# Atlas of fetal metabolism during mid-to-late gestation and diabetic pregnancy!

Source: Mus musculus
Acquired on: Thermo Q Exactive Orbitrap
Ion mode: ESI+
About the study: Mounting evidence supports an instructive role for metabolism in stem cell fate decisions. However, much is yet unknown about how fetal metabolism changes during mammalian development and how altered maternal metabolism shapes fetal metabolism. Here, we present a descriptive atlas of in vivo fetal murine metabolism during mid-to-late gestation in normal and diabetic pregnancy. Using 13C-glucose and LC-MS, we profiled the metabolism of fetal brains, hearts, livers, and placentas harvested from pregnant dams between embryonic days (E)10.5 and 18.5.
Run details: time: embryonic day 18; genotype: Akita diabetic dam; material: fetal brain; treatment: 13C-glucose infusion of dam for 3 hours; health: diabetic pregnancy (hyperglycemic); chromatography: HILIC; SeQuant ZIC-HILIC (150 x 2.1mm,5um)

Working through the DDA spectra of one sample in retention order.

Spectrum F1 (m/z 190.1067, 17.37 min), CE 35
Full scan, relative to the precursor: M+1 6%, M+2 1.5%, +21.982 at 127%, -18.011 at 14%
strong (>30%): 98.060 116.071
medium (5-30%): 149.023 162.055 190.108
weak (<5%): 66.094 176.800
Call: The ion is C8H16NO4+. Class: Carboxylic acids and derivatives.
Peak assignments: m/z 98.060 C5H8NO+ loss of C3H8O3; m/z 116.071 C5H10NO2+ loss of C3H6O2; m/z 190.108 C8H16NO4+ precursor

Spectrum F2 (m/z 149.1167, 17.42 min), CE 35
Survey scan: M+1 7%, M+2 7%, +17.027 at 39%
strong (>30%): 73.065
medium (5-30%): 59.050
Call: Ion C7H17O3+, likely [M+H]+ of C7H16O3; structure open. Class: Organooxygen compounds.
Peak assignments: m/z 59.050 C3H7O+ loss of C4H10O2; m/z 73.065 C4H9O+ loss of C3H8O2
Possible structures for C7H16O3 [M+H]+ (probability): 0.21 1-(1-methoxypropan-2-yloxy)propan-2-ol, COCC(C)OCC(C)O; 0.03 2-(2-methoxypropoxy)propan-1-ol, COC(C)COC(C)CO; 0.76 none of these

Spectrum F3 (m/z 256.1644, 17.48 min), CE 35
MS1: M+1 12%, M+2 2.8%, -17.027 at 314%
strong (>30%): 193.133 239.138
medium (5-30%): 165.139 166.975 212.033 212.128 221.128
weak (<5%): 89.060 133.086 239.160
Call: Ion C12H22N3O3+, likely [M+NH4]+ of C12H18N2O3; structure open.
Peak assignments: m/z 165.139 C10H17N2+ loss of C2H5NO3; m/z 193.133 C11H17N2O+ loss of CH5NO2; m/z 212.128 C11H18NO3+ loss of CH4N2; m/z 221.128 C12H17N2O2+ loss of H2O + NH3; m/z 239.138 C12H19N2O3+ loss of NH3

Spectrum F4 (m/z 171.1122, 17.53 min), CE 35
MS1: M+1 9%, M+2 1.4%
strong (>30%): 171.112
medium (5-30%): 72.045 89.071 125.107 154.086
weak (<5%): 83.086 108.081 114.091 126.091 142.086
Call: The ion is C8H15N2O2+.
Peak assignments: m/z 72.045 C3H6NO+ loss of C5H9NO; m/z 83.086 C6H11+ loss of C2H4N2O2; m/z 89.071 C3H9N2O+ loss of C5H6O; m/z 108.081 C7H10N+ loss of CH5NO2; m/z 114.091 C6H12NO+ loss of C2H3NO; m/z 125.107 C7H13N2+ loss of CH2O2; m/z 126.091 C7H12NO+ loss of CH3NO; m/z 142.086 C7H12NO2+ loss of CH3N; m/z 154.086 C8H12NO2+ loss of NH3; m/z 171.112 C8H15N2O2+ precursor
Possible structures for C8H14N2O2 [M+H]+ (probability): 0.10 1,5-diazecane-2,6-dione, O=C1CCCCNC(=O)CCN1; 0.90 none of these

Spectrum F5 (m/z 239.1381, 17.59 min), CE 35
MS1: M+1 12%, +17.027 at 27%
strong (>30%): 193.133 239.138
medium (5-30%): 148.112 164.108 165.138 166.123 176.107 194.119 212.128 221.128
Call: The ion is C12H19N2O3+. Class: Carboxylic acids and derivatives.
Peak assignments: m/z 148.112 C10H14N+ loss of C2H5NO3; m/z 164.108 C10H14NO+ loss of C2H5NO2; m/z 165.138 C10H17N2+ loss of C2H2O3; m/z 176.107 C11H14NO+ loss of CH5NO2; m/z 193.133 C11H17N2O+ loss of CH2O2; m/z 212.128 C11H18NO3+ loss of HCN; m/z 221.128 C12H17N2O2+ loss of H2O; m/z 239.138 C12H19N2O3+ precursor
Possible structures for C12H18N2O3 [M+H]+ (probability): 0.04 O=C(O)C1C2CNCC(C2)C2CCCC(=O)N21; 0.04 2-amino-6-(2-formyl-5-methylpyrrol-1-yl)hexanoic acid, Cc1ccc(C=O)n1CCCCC(N)C(=O)O (in silico); 0.03 O=C(O)C1CC2(CN1)CC1(CCCC1)NC2=O; 0.89 none of these

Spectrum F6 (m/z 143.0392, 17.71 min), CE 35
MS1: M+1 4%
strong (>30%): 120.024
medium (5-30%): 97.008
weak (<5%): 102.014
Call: No confident match or formula.

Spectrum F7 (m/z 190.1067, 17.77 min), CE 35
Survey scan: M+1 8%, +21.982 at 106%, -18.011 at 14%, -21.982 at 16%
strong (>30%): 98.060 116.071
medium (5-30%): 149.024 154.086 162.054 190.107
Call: The ion is C8H16NO4+. Class: Carboxylic acids and derivatives.
Peak assignments: m/z 98.060 C5H8NO+ loss of C3H8O3; m/z 116.071 C5H10NO2+ loss of C3H6O2; m/z 154.086 C8H12NO2+ loss of 2 H2O; m/z 190.107 C8H16NO4+ precursor

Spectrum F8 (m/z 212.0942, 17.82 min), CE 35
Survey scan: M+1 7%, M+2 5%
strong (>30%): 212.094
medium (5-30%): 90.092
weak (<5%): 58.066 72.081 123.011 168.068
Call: The ion is C7H18NO4S+. Class: Organic sulfonic acids and derivatives.
Peak assignments: m/z 58.066 C3H8N+; m/z 72.081 C4H10N+; m/z 90.092 C4H12NO+; m/z 123.011 C3H7O3S+ loss of C4H11NO; m/z 168.068 C5H14NO3S+ loss of C2H4O; m/z 212.094 C7H18NO4S+ precursor

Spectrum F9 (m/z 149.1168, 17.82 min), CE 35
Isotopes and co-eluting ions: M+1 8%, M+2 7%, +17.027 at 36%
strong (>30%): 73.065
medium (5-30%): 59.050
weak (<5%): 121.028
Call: Ion C7H17O3+, likely [M+H]+ of C7H16O3; structure open. Class: Organooxygen compounds.
Peak assignments: m/z 59.050 C3H7O+ loss of C4H10O2; m/z 73.065 C4H9O+ loss of C3H8O2
Possible structures for C7H16O3 [M+H]+ (probability): 0.21 1-(1-methoxypropan-2-yloxy)propan-2-ol, COCC(C)OCC(C)O; 0.03 2-(2-methoxypropoxy)propan-1-ol, COC(C)COC(C)CO; 0.76 none of these

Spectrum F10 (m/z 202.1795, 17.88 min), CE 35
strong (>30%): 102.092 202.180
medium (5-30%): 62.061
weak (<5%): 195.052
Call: The ion is C11H24NO2+.
Peak assignments: m/z 62.061 C2H8NO+; m/z 102.092 C5H12NO+; m/z 202.180 C11H24NO2+ precursor
Possible structures for C11H23NO2 [M+H]+ (probability): 0.46 4-Hydroxy-1-(2-hydroxyethyl)-2,2,6,6-tetramethylpiperidine, CC1(C)CC(O)CC(C)(C)N1CCO; 0.54 none of these

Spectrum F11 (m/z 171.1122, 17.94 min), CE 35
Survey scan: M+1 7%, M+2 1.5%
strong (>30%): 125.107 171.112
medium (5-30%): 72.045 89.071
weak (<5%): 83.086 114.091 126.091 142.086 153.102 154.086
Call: The ion is C8H15N2O2+.
Peak assignments: m/z 72.045 C3H6NO+ loss of C5H9NO; m/z 83.086 C6H11+ loss of C2H4N2O2; m/z 89.071 C3H9N2O+ loss of C5H6O; m/z 114.091 C6H12NO+ loss of C2H3NO; m/z 125.107 C7H13N2+ loss of CH2O2; m/z 126.091 C7H12NO+ loss of CH3NO; m/z 142.086 C7H12NO2+ loss of CH3N; m/z 153.102 C8H13N2O+ loss of H2O; m/z 154.086 C8H12NO2+ loss of NH3; m/z 171.112 C8H15N2O2+ precursor
Possible structures for C8H14N2O2 [M+H]+ (probability): 0.10 1,5-diazecane-2,6-dione, O=C1CCCCNC(=O)CCN1; 0.90 none of these

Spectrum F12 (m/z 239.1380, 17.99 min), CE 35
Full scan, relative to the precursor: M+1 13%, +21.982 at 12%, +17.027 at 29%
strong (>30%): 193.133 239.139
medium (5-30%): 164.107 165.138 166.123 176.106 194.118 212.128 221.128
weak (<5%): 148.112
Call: The ion is C12H19N2O3+. Class: Carboxylic acids and derivatives.
Peak assignments: m/z 148.112 C10H14N+ loss of C2H5NO3; m/z 164.107 C10H14NO+ loss of C2H5NO2; m/z 165.138 C10H17N2+ loss of C2H2O3; m/z 166.123 C10H16NO+ loss of C2H3NO2; m/z 176.106 C11H14NO+ loss of CH5NO2; m/z 193.133 C11H17N2O+ loss of CH2O2; m/z 194.118 C11H16NO2+ loss of CH3NO; m/z 212.128 C11H18NO3+ loss of HCN; m/z 221.128 C12H17N2O2+ loss of H2O; m/z 239.139 C12H19N2O3+ precursor
Possible structures for C12H18N2O3 [M+H]+ (probability): 0.04 O=C(O)C1C2CNCC(C2)C2CCCC(=O)N21; 0.04 2-amino-6-(2-formyl-5-methylpyrrol-1-yl)hexanoic acid, Cc1ccc(C=O)n1CCCCC(N)C(=O)O (in silico); 0.03 O=C(O)C1CC2(CN1)CC1(CCCC1)NC2=O; 0.89 none of these

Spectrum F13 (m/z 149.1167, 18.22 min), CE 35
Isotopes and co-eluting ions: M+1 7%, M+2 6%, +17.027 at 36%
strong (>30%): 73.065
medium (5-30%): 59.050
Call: Ion C7H17O3+, likely [M+H]+ of C7H16O3; structure open. Class: Organooxygen compounds.
Peak assignments: m/z 59.050 C3H7O+ loss of C4H10O2; m/z 73.065 C4H9O+ loss of C3H8O2
Possible structures for C7H16O3 [M+H]+ (probability): 0.13 3-(3-methoxypropoxy)propan-1-ol, COCCCOCCCO; 0.09 1-methoxy-3-(2-methoxyethoxy)propane, COCCCOCCOC (in silico); 0.05 1-(1-methoxypropan-2-yloxy)propan-2-ol, COCC(C)OCC(C)O; 0.73 none of these

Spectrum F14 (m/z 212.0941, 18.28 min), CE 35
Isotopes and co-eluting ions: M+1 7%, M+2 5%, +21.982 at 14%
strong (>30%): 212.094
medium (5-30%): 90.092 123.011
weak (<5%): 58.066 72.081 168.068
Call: The ion is C7H18NO4S+. Class: Organic sulfonic acids and derivatives.
Peak assignments: m/z 58.066 C3H8N+; m/z 72.081 C4H10N+; m/z 90.092 C4H12NO+; m/z 123.011 C3H7O3S+ loss of C4H11NO; m/z 168.068 C5H14NO3S+ loss of C2H4O; m/z 212.094 C7H18NO4S+ precursor

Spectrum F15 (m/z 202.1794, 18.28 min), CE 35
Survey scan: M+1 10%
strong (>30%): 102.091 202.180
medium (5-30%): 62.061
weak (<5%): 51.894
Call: The ion is C11H24NO2+.
Peak assignments: m/z 62.061 C2H8NO+; m/z 102.091 C5H12NO+; m/z 202.180 C11H24NO2+ precursor
Possible structures for C11H23NO2 [M+H]+ (probability): 0.24 4-Hydroxy-1-(2-hydroxyethyl)-2,2,6,6-tetramethylpiperidine, CC1(C)CC(O)CC(C)(C)N1CCO; 0.76 none of these

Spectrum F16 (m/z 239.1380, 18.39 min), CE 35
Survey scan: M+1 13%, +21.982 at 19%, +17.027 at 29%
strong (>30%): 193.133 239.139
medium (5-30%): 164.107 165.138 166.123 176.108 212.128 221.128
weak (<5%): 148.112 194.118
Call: The ion is C12H19N2O3+. Class: Carboxylic acids and derivatives.
Peak assignments: m/z 148.112 C10H14N+ loss of C2H5NO3; m/z 164.107 C10H14NO+ loss of C2H5NO2; m/z 165.138 C10H17N2+ loss of C2H2O3; m/z 166.123 C10H16NO+ loss of C2H3NO2; m/z 176.108 C11H14NO+ loss of CH5NO2; m/z 193.133 C11H17N2O+ loss of CH2O2; m/z 194.118 C11H16NO2+ loss of CH3NO; m/z 212.128 C11H18NO3+ loss of HCN; m/z 221.128 C12H17N2O2+ loss of H2O; m/z 239.139 C12H19N2O3+ precursor
Possible structures for C12H18N2O3 [M+H]+ (probability): 0.04 O=C(O)C1C2CNCC(C2)C2CCCC(=O)N21; 0.04 2-amino-6-(2-formyl-5-methylpyrrol-1-yl)hexanoic acid, Cc1ccc(C=O)n1CCCCC(N)C(=O)O (in silico); 0.03 O=C(O)C1CC2(CN1)CC1(CCCC1)NC2=O; 0.89 none of these

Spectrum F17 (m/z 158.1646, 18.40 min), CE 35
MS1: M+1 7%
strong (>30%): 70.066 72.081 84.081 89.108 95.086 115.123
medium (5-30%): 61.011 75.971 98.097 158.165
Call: Ion C8H20N3+, likely [M+H]+ of C8H19N3; structure open. Class: Organonitrogen compounds.
Peak assignments: m/z 70.066 C4H8N+ loss of C4H12N2; m/z 72.081 C4H10N+ loss of C4H10N2; m/z 84.081 C5H10N+ loss of C3H10N2; m/z 89.108 C4H13N2+ loss of C4H7N; m/z 98.097 C6H12N+ loss of C2H8N2; m/z 115.123 C6H15N2+ loss of C2H5N; m/z 158.165 C8H20N3+ precursor
Possible structures for C8H19N3 [M+H]+ (probability): 0.15 NCC=CCNCCCCN (in silico); 0.03 CNCCCNCC=CCN (in silico); 0.82 none of these

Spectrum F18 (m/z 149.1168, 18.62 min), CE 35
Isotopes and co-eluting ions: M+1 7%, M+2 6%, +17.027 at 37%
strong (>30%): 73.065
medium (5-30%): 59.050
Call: The ion is C7H17O3+. Class: Organooxygen compounds.
Peak assignments: m/z 59.050 C3H7O+ loss of C4H10O2; m/z 73.065 C4H9O+ loss of C3H8O2

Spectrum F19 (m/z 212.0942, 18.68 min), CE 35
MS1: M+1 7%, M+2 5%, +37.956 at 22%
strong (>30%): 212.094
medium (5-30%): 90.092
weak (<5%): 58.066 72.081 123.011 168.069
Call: The ion is C7H18NO4S+. Class: Organic sulfonic acids and derivatives.
Peak assignments: m/z 58.066 C3H8N+; m/z 72.081 C4H10N+; m/z 90.092 C4H12NO+; m/z 123.011 C3H7O3S+ loss of C4H11NO; m/z 168.069 C5H14NO3S+ loss of C2H4O; m/z 212.094 C7H18NO4S+ precursor

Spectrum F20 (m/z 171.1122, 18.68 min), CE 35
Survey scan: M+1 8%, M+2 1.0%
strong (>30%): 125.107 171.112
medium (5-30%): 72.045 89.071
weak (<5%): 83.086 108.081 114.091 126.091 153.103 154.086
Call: The ion is C8H15N2O2+.
Peak assignments: m/z 72.045 C3H6NO+ loss of C5H9NO; m/z 83.086 C6H11+ loss of C2H4N2O2; m/z 89.071 C3H9N2O+ loss of C5H6O; m/z 114.091 C6H12NO+ loss of C2H3NO; m/z 125.107 C7H13N2+ loss of CH2O2; m/z 126.091 C7H12NO+ loss of CH3NO; m/z 154.086 C8H12NO2+ loss of NH3; m/z 171.112 C8H15N2O2+ precursor
Possible structures for C8H14N2O2 [M+H]+ (probability): 0.10 1,5-diazecane-2,6-dione, O=C1CCCCNC(=O)CCN1; 0.90 none of these

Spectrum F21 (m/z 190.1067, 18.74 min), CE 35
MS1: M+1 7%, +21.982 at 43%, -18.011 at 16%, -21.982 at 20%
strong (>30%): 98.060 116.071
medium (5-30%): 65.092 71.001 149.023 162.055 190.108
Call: The ion is C8H16NO4+. Class: Carboxylic acids and derivatives.
Peak assignments: m/z 98.060 C5H8NO+ loss of C3H8O3; m/z 116.071 C5H10NO2+ loss of C3H6O2; m/z 190.108 C8H16NO4+ precursor

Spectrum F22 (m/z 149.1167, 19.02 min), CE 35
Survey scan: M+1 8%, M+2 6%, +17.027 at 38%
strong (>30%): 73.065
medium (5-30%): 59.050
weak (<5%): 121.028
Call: Ion C7H17O3+, likely [M+H]+ of C7H16O3; structure open. Class: Organooxygen compounds.
Peak assignments: m/z 59.050 C3H7O+ loss of C4H10O2; m/z 73.065 C4H9O+ loss of C3H8O2
Possible structures for C7H16O3 [M+H]+ (probability): 0.21 1-(1-methoxypropan-2-yloxy)propan-2-ol, COCC(C)OCC(C)O; 0.03 2-(2-methoxypropoxy)propan-1-ol, COC(C)COC(C)CO; 0.76 none of these

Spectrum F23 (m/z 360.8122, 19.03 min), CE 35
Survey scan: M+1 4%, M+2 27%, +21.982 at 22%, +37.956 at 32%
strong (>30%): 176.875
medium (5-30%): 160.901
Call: No annotation.

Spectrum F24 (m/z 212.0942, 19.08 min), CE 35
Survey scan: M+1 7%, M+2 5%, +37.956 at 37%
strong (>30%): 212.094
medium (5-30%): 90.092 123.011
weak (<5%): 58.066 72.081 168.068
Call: The ion is C7H18NO4S+. Class: Organic sulfonic acids and derivatives.
Peak assignments: m/z 58.066 C3H8N+; m/z 72.081 C4H10N+; m/z 90.092 C4H12NO+; m/z 123.011 C3H7O3S+ loss of C4H11NO; m/z 168.068 C5H14NO3S+ loss of C2H4O; m/z 212.094 C7H18NO4S+ precursor

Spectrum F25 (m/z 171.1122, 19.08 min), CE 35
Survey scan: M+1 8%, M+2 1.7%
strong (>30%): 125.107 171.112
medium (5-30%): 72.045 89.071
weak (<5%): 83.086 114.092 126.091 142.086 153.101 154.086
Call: The ion is C8H15N2O2+.
Peak assignments: m/z 72.045 C3H6NO+ loss of C5H9NO; m/z 83.086 C6H11+ loss of C2H4N2O2; m/z 89.071 C3H9N2O+ loss of C5H6O; m/z 114.092 C6H12NO+ loss of C2H3NO; m/z 125.107 C7H13N2+ loss of CH2O2; m/z 126.091 C7H12NO+ loss of CH3NO; m/z 142.086 C7H12NO2+ loss of CH3N; m/z 153.101 C8H13N2O+ loss of H2O; m/z 154.086 C8H12NO2+ loss of NH3; m/z 171.112 C8H15N2O2+ precursor
Possible structures for C8H14N2O2 [M+H]+ (probability): 0.10 1,5-diazecane-2,6-dione, O=C1CCCCNC(=O)CCN1; 0.90 none of these

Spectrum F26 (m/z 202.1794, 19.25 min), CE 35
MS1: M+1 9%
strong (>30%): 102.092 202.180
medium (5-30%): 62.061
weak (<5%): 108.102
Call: The ion is C11H24NO2+.
Peak assignments: m/z 62.061 C2H8NO+; m/z 102.092 C5H12NO+; m/z 202.180 C11H24NO2+ precursor
Possible structures for C11H23NO2 [M+H]+ (probability): 0.46 4-Hydroxy-1-(2-hydroxyethyl)-2,2,6,6-tetramethylpiperidine, CC1(C)CC(O)CC(C)(C)N1CCO; 0.54 none of these

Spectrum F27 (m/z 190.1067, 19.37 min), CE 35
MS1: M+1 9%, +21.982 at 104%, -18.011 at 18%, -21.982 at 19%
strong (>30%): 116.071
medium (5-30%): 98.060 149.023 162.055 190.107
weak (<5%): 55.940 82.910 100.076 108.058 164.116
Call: The ion is C8H16NO4+. Class: Carboxylic acids and derivatives.
Peak assignments: m/z 98.060 C5H8NO+ loss of C3H8O3; m/z 100.076 C5H10NO+ loss of C3H6O3; m/z 116.071 C5H10NO2+ loss of C3H6O2; m/z 190.107 C8H16NO4+ precursor

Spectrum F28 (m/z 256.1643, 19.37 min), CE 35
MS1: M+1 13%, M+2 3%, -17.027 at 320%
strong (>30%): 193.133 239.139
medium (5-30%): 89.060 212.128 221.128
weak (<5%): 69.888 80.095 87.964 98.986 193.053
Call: Ion C12H22N3O3+, likely [M+NH4]+ of C12H18N2O3; structure open.
Peak assignments: m/z 193.133 C11H17N2O+ loss of CH5NO2; m/z 212.128 C11H18NO3+ loss of CH4N2; m/z 221.128 C12H17N2O2+ loss of H2O + NH3; m/z 239.139 C12H19N2O3+ loss of NH3

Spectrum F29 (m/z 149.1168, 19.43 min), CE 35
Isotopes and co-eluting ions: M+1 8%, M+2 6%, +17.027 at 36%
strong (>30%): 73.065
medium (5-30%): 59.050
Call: Ion C7H17O3+, likely [M+H]+ of C7H16O3; structure open. Class: Organooxygen compounds.
Peak assignments: m/z 59.050 C3H7O+ loss of C4H10O2; m/z 73.065 C4H9O+ loss of C3H8O2
Possible structures for C7H16O3 [M+H]+ (probability): 0.21 1-(1-methoxypropan-2-yloxy)propan-2-ol, COCC(C)OCC(C)O; 0.03 2-(2-methoxypropoxy)propan-1-ol, COC(C)COC(C)CO; 0.76 none of these

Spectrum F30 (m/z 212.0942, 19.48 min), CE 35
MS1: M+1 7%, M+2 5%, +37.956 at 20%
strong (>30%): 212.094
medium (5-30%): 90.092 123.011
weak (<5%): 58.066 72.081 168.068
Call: The ion is C7H18NO4S+. Class: Organic sulfonic acids and derivatives.
Peak assignments: m/z 58.066 C3H8N+; m/z 72.081 C4H10N+; m/z 90.092 C4H12NO+; m/z 123.011 C3H7O3S+ loss of C4H11NO; m/z 168.068 C5H14NO3S+ loss of C2H4O; m/z 212.094 C7H18NO4S+ precursor

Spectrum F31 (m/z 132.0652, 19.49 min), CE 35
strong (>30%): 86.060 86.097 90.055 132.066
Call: Ion C5H10NO3+, likely [M+H]+ of C5H9NO3; structure open. Class: Carboxylic acids and derivatives.
Peak assignments: m/z 86.060 C4H8NO+ loss of CH2O2; m/z 90.055 C3H8NO2+ loss of C2H2O; m/z 132.066 C5H10NO3+ precursor
Possible structures for C5H9NO3 [M+H]+ (probability): 0.38 N-acetylalanine, CC(=O)NC(C)C(=O)O; 0.03 N-Acetyl-beta-alanine, CC(=O)NCCC(=O)O; 0.59 none of these

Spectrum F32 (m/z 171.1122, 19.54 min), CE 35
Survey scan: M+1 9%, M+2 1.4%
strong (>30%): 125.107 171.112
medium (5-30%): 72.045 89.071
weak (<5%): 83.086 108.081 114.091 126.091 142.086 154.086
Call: The ion is C8H15N2O2+.
Peak assignments: m/z 72.045 C3H6NO+ loss of C5H9NO; m/z 83.086 C6H11+ loss of C2H4N2O2; m/z 89.071 C3H9N2O+ loss of C5H6O; m/z 108.081 C7H10N+ loss of CH5NO2; m/z 114.091 C6H12NO+ loss of C2H3NO; m/z 125.107 C7H13N2+ loss of CH2O2; m/z 126.091 C7H12NO+ loss of CH3NO; m/z 142.086 C7H12NO2+ loss of CH3N; m/z 154.086 C8H12NO2+ loss of NH3; m/z 171.112 C8H15N2O2+ precursor
Possible structures for C8H14N2O2 [M+H]+ (probability): 0.10 1,5-diazecane-2,6-dione, O=C1CCCCNC(=O)CCN1; 0.90 none of these

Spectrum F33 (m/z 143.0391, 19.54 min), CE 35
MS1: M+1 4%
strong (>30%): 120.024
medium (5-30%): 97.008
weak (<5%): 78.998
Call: Not annotated.

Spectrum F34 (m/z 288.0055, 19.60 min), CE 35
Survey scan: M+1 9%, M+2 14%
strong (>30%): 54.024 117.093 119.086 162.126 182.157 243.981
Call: Unknown.

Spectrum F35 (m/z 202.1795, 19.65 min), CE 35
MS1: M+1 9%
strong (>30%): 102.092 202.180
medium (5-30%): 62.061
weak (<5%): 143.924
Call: The ion is C11H24NO2+.
Peak assignments: m/z 102.092 C5H12NO+; m/z 202.180 C11H24NO2+ precursor
Possible structures for C11H23NO2 [M+H]+ (probability): 0.46 4-Hydroxy-1-(2-hydroxyethyl)-2,2,6,6-tetramethylpiperidine, CC1(C)CC(O)CC(C)(C)N1CCO; 0.54 none of these

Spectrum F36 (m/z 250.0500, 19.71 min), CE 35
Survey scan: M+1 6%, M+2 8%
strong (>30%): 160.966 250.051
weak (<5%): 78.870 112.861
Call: The ion is C7H17KNO4S+. This ion alone may not settle the call.
Peak assignments: m/z 160.966 C3H6KO3S+ loss of C4H11NO; m/z 250.051 C7H17KNO4S+ precursor

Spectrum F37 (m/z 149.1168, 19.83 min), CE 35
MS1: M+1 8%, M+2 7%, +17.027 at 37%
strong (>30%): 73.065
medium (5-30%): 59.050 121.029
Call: Ion C7H17O3+, likely [M+H]+ of C7H16O3; structure open. Class: Organooxygen compounds.
Peak assignments: m/z 59.050 C3H7O+ loss of C4H10O2; m/z 73.065 C4H9O+ loss of C3H8O2
Possible structures for C7H16O3 [M+H]+ (probability): 0.21 1-(1-methoxypropan-2-yloxy)propan-2-ol, COCC(C)OCC(C)O; 0.03 2-(2-methoxypropoxy)propan-1-ol, COC(C)COC(C)CO; 0.76 none of these

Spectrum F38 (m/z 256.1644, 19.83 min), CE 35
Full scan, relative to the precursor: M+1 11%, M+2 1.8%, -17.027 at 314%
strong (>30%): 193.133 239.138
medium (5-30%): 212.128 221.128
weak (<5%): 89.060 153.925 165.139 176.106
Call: Ion C12H22N3O3+, likely [M+NH4]+ of C12H18N2O3; structure open.
Peak assignments: m/z 165.139 C10H17N2+ loss of C2H5NO3; m/z 176.106 C11H14NO+ loss of CH8N2O2; m/z 193.133 C11H17N2O+ loss of CH5NO2; m/z 212.128 C11H18NO3+ loss of CH4N2; m/z 221.128 C12H17N2O2+ loss of H2O + NH3; m/z 239.138 C12H19N2O3+ loss of NH3
